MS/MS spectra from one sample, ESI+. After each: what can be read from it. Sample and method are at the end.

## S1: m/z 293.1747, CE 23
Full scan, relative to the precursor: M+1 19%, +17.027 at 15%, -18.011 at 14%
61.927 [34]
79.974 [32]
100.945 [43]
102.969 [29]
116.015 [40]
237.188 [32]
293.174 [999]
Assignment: Unassigned. Retention 2.9 min.

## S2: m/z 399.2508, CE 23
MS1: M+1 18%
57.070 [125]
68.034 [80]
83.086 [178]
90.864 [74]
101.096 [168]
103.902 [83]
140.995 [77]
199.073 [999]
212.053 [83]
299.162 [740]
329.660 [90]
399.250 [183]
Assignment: [M+H]+, C18H39O7P, CCCCOCCOP(=O)(OCCOCCCC)OCCOCCCC, Tri(butoxyethyl)phosphate [level 2]. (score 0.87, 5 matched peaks). Retention 3.4 min.
Peaks: 399.250: precursor; 299.162: C12H28O6P+ (*OP(=O)(OCCOCCCC)OCCOCCCC); 199.073: C6H16O5P+; 101.096: C6H13O+ (*CCOCCCC); 83.086: C6H11+; 57.070: C4H9+ (*CCCC)

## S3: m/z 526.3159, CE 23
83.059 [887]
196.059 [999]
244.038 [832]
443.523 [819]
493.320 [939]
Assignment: No annotation. Retention 1.2 min.

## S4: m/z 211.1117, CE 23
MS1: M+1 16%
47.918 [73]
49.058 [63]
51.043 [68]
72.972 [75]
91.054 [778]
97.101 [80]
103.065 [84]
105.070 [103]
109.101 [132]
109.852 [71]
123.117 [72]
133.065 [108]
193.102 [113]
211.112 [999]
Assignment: The ion is C15H15O+. Class: Linear 1,3-diarylpropanoids. Retention 2.7 min.
Peaks: 211.112: precursor; 193.102: C15H13+ loss of H2O; 133.065: C9H9O+ loss of C6H6; 105.070: C8H9+; 91.054: C7H7+

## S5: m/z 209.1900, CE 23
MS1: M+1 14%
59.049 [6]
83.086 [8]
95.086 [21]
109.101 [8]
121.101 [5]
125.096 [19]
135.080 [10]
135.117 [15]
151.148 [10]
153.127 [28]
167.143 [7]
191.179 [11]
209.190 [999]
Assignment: The ion is C14H25O+. Retention 2.5 min.
Peaks: 209.190: precursor; 191.179: C14H23+ loss of H2O; 167.143: C11H19O+ loss of C3H6; 153.127: C10H17O+ loss of C4H8; 151.148: C11H19+ loss of C3H6O; 135.117: C10H15+ loss of C4H10O; 125.096: C8H13O+ loss of C6H12; 121.101: C9H13+ loss of C5H12O; 109.101: C8H13+; 95.086: C7H11+; 83.086: C6H11+; 59.049: C3H7O+

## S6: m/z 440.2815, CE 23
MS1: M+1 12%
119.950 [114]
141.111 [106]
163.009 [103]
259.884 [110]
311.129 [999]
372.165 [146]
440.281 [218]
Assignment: Not annotated. Retention 3.7 min.

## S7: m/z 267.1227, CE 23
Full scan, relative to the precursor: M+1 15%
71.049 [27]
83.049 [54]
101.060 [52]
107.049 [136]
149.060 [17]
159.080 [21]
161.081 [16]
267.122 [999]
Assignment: The ion is C14H19O5+. Retention 2.2 min.
Peaks: 267.122: precursor; 161.081: C7H13O4+; 159.080: C11H11O+; 149.060: C9H9O2+; 107.049: C7H7O+; 101.060: C5H9O2+; 83.049: C5H7O+; 71.049: C4H7O+

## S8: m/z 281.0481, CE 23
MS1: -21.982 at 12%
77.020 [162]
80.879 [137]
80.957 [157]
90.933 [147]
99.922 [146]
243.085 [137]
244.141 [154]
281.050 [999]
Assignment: No annotation. Retention 1.7 min.

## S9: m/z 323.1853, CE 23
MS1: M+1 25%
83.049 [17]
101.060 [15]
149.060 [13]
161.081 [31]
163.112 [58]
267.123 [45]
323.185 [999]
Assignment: Tentative composition C18H27O5+. Retention 2.2 min.
Peaks: 323.185: precursor; 267.123: C14H19O5+ loss of C4H8; 163.112: C11H15O+; 161.081: C7H13O4+; 149.060: C9H9O2+; 101.060: C5H9O2+; 83.049: C5H7O+

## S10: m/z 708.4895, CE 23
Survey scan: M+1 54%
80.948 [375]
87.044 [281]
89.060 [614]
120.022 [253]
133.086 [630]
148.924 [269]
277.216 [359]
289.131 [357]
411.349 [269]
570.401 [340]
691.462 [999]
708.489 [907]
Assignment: The ion is C36H70NO12+. Retention 3.1 min.
Peaks: 708.489: precursor; 691.462: C36H67O12+ loss of NH3; 289.131: C16H19NO4+•; 277.216: C18H29O2+; 133.086: C6H13O3+; 89.060: C4H9O2+; 87.044: C4H7O2+

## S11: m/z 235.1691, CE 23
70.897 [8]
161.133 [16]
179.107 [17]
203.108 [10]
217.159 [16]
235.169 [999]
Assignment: The ion is C15H23O2+. Retention 2.1 min.
Peaks: 235.169: precursor; 217.159: C15H21O+ loss of H2O; 179.107: C11H15O2+ loss of C4H8; 161.133: C12H17+ loss of C3H6O2

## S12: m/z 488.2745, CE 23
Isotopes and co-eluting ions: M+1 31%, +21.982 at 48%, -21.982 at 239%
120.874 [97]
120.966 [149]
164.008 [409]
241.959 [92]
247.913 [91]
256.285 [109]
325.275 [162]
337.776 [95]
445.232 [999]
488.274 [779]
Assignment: Ion C22H44NNaO7P+, likely [M+Na]+ of C22H44NO7P; structure open. Class: Glycerophospholipids. Retention 4.2 min.
Peaks: 488.274: precursor; 445.232: C20H39NaO7P+ loss of C2H5N; 325.275: C20H37O3+; 164.008: C2H8NNaO4P+

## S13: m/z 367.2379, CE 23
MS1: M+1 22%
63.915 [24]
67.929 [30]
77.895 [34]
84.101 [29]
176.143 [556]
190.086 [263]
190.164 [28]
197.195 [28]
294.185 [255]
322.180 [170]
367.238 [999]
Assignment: C23H30N2O2, seen as [M+H]+; assigned to 2-Benzyl-2-dimethylamino-1-(4-morpholinophenyl)-1-butanone, CCC(Cc1ccccc1)(C(=O)c1ccc(N2CCOCC2)cc1)N(C)C. Class: Oxazinanes. Retention 2.5 min.
Peaks: 367.238: precursor; 322.180: C21H24NO2+ loss of C2H7N; 294.185: C20H24NO+ loss of C3H7NO; 190.086: C11H12NO2+ (*C(=O)c1ccc(N2CCOCC2)cc1); 176.143: C12H18N+ (*C(CC)(Cc1ccccc1)N(C)C)
Chance of each structure for C23H30N2O2 [M+H]+: 2-Benzyl-2-dimethylamino-1-(4-morpholinophenyl)-1-butanone, CCC(Cc1ccccc1)(C(=O)c1ccc(N2CCOCC2)cc1)N(C)C (93%); something else (7%)

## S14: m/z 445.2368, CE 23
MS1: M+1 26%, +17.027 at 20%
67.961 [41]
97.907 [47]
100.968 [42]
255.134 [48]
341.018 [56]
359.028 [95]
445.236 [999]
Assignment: Not annotated. Retention 3.3 min.

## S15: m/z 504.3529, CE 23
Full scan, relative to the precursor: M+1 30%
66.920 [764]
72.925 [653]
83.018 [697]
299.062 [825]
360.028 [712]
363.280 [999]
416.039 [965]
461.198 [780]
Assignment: No annotation. Retention 4.2 min.

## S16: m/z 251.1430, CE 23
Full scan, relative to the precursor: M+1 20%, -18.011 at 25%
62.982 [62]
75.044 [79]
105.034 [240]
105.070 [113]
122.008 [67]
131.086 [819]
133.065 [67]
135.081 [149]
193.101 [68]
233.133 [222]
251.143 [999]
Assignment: The ion is C18H19O+. Retention 3.4 min.
Peaks: 251.143: precursor; 233.133: C18H17+ loss of H2O; 193.101: C15H13+ loss of C3H6O; 135.081: C9H11O+; 133.065: C9H9O+; 131.086: C10H11+; 105.070: C8H9+; 105.034: C7H5O+

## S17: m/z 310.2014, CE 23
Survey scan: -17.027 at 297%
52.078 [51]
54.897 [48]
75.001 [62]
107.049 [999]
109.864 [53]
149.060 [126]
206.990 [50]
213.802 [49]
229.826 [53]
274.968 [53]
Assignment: The ion is C17H28NO4+. Retention 2.6 min.
Peaks: 149.060: C9H9O2+; 107.049: C7H7O+

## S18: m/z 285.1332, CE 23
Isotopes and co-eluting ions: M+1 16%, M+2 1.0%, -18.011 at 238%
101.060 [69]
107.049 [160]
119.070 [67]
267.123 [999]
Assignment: Ion C14H21O6+, likely [M+H]+ of C14H20O6; structure open. Retention 2.2 min.
Peaks: 267.123: C14H19O5+ loss of H2O; 119.070: C5H11O3+; 107.049: C7H7O+; 101.060: C5H9O2+
Chance of each structure for C14H20O6 [M+H]+: O=C(CCc1ccc(O)cc1)OCC(CO)(CO)CO (in silico) (21%); something else (79%)

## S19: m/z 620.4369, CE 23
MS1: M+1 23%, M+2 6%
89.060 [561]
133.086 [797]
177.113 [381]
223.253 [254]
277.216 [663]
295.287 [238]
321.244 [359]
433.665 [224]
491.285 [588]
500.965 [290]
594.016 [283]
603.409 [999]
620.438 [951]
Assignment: The ion is C32H62NO10+. Class: Benzene and substituted derivatives. Retention 3.2 min.
Peaks: 620.438: precursor; 603.409: C32H59O10+ loss of NH3; 491.285: C24H43O10+; 277.216: C18H29O2+; 177.113: C8H17O4+; 133.086: C6H13O3+; 89.060: C4H9O2+

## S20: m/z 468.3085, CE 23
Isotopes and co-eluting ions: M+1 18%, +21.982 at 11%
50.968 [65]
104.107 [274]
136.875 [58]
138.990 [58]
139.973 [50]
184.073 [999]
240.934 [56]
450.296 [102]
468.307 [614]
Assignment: lysophosphatidylcholine; LPC 14:0; C22H46NO7P; [M+H]+. Retention 3.5 min.
Peaks: 468.307: precursor; 184.073: C5H15NO4P+; 139.973: CH3NO5P+; 104.107: C5H14NO+

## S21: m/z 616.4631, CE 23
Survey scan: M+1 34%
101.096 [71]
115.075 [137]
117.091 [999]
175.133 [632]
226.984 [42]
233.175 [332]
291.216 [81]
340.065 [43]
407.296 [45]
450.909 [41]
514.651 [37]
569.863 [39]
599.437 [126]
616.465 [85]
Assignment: PPG (10), CC(O)COC(C)COC(C)COC(C)COC(C)COC(C)COC(C)COC(C)COC(C)COC(C)CO or a close isomer (C30H62O11, [M+NH4]+). Retention 2.4 min.
Peaks: 616.465: precursor; 599.437: C30H63O11+ loss of NH3; 291.216: C15H31O5+; 233.175: C12H25O4+; 175.133: C9H19O3+; 117.091: C6H13O2+; 115.075: C6H11O2+; 101.096: C6H13O+
Chance of each structure for C30H62O11 [M+NH4]+: PPG (10), CC(O)COC(C)COC(C)COC(C)COC(C)COC(C)COC(C)COC(C)COC(C)COC(C)CO (47%); CC(O)COC(C)COC(C)COC(C)COC(C)COCC(C)OCC(C)OCC(C)OCC(C)OCC(C)O (10%); something else (43%)

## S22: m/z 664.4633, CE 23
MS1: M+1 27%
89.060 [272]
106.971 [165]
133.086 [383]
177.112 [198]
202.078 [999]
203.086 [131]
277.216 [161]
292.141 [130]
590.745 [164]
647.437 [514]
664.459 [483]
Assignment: Ion C34H66NO11+, likely [M+NH4]+ of C34H62O11; structure open. Retention 3.5 min.
Peaks: 664.459: precursor; 647.437: C34H63O11+ loss of NH3; 277.216: C18H29O2+; 203.086: C16H11+; 202.078: C16H10+•; 177.112: C8H17O4+; 133.086: C6H13O3+; 89.060: C4H9O2+
Chance of each structure for C34H62O11 [M+NH4]+: Oxtoxynol-10, CC(C)(C)CC(C)(C)c1ccc(OCCOCCOCCOCCOCCOCCOCCOCCOCCOCCO)cc1 (50%); CCCCCC(C)(C)c1ccc(OCCOCCOCCOCCOCCOCCOCCOCCOCCOCCO)cc1 (4%); something else (46%)

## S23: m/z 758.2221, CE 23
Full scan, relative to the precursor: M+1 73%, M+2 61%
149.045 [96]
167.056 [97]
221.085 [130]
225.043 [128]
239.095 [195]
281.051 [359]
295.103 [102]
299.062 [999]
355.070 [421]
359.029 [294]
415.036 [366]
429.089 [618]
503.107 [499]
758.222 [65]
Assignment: No confident match or formula. Retention 3.5 min.

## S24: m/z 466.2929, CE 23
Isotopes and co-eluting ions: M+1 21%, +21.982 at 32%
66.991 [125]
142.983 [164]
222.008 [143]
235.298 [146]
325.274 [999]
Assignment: Fragments are those of a lysophosphatidylethanolamine. Mass fits LPE 17:1, C22H44NO7P, as [M+H]+. Retention 4.2 min.
Peaks: 325.274: C20H37O3+

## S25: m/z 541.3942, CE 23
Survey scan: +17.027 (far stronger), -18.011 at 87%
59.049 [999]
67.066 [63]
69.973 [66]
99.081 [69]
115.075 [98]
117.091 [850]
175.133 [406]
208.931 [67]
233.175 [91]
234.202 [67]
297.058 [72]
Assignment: [M+H]+ of PPG (9) (C27H56O10); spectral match. CC(O)COC(C)COC(C)COC(C)COC(C)COC(C)COC(C)COC(C)COC(C)CO. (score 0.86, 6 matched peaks). Retention 2.2 min.
Peaks: 233.175: C12H25O4+; 175.133: C9H19O3+; 117.091: C6H13O2+; 115.075: C6H11O2+; 99.081: C6H11O+; 59.049: C3H7O+

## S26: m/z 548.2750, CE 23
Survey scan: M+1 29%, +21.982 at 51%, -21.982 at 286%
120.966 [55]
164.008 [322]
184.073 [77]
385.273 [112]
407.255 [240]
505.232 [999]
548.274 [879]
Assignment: The ion is C27H44NNaO7P+. Retention 4.3 min.
Peaks: 548.274: precursor; 505.232: C25H39NaO7P+ loss of C2H5N; 407.255: C25H36NaO3+; 385.273: C25H37O3+; 164.008: C2H8NNaO4P+

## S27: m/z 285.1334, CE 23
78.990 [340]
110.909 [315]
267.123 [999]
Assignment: The ion is C14H21O6+. This ion alone may not settle the call. Retention 3.8 min.
Peaks: 267.123: C14H19O5+ loss of H2O

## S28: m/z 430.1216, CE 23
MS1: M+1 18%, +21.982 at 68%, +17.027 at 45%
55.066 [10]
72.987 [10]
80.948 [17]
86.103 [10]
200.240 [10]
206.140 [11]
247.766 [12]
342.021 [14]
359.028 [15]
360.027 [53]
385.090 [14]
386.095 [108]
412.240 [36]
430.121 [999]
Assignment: No annotation. Retention 1.9 min.

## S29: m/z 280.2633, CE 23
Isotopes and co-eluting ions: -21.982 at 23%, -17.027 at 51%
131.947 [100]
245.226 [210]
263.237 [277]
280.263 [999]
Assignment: The ion is C18H34NO+. Retention 4.1 min.
Peaks: 280.263: precursor; 263.237: C18H31O+ loss of NH3; 245.226: C18H29+ loss of H2O + NH3

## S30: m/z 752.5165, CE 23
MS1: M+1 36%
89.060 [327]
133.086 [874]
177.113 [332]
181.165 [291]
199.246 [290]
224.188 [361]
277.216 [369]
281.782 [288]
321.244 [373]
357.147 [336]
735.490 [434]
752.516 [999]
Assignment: The ion is C38H74NO13+. Retention 3.1 min.
Peaks: 752.516: precursor; 735.490: C38H71O13+ loss of NH3; 321.244: C23H31N+•; 277.216: C18H29O2+; 177.113: C8H17O4+; 133.086: C6H13O3+; 89.060: C4H9O2+

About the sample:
Sample origin: Homo sapiens
Instrument: Thermo Orbitrap Exploris 240
Study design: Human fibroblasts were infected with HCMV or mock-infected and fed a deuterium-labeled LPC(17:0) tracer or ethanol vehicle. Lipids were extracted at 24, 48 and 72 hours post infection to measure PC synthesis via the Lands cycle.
Run details: treatment: mock infection; time: 24 hours post infection; strain: HFF-hTERT fibroblasts; material: cultured fibroblast cells; sample source: Primary human fibroblast cells (HFF)
Data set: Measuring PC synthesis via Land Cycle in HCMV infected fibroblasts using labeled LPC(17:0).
